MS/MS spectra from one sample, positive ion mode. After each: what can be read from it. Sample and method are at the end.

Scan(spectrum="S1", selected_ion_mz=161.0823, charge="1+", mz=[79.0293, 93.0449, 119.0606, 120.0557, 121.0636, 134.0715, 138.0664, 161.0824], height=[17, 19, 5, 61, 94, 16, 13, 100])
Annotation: Ion formula C8H9N4+; adduct and structure open. (p = 1.00). RT 708 s.
Peaks:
- 79.0293 C4H3N2+ loss of C4H6N2
- 93.0449 C5H5N2+ loss of C3H4N2
- 119.0606 C7H7N2+ loss of CH2N2
- 120.0557 C6H6N3+ loss of C2H3N
- 121.0636 C6H7N3+•
- 134.0715 C7H8N3+ loss of HCN
- 161.0824 precursor

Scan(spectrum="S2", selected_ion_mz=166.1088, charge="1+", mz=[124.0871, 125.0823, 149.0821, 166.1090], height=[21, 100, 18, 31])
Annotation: Ion formula C7H12N5+; adduct and structure open. (p = 1.00). RT 710 s.
Peaks:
- 124.0871 C6H10N3+ loss of CH2N2
- 125.0823 C5H9N4+ loss of C2H3N
- 149.0821 C7H9N4+ loss of NH3
- 166.1090 precursor

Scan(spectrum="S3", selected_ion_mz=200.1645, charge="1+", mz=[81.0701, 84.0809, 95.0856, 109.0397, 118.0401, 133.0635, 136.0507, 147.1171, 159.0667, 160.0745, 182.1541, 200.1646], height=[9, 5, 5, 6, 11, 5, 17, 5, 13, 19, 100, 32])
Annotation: Ion formula C11H22NO2+; adduct and structure open. May be an in-source fragment. (p = 0.94). RT 711 s.
Peaks:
- 81.0701 C6H9+ loss of C5H13NO2
- 84.0809 C5H10N+ loss of C6H12O2
- 95.0856 C7H11+ loss of C4H11NO2
- 147.1171 C11H15+ loss of 2 H2O + NH3
- 182.1541 C11H20NO+ loss of H2O
- 200.1646 precursor

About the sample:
Source given for the study: environmental samples
Instrument: Q Exactive
Study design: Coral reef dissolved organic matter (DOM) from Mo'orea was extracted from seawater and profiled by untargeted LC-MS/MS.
Material: seawater DOM (PPL extract)
Method: Q Exactive LC-MS/MS, PPL extract
Setting: coral reef, Mo'orea
Dataset: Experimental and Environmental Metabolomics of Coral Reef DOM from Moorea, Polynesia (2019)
Keywords: Dissolved organic matter, DOM, Marine metabolomics, Coral reef
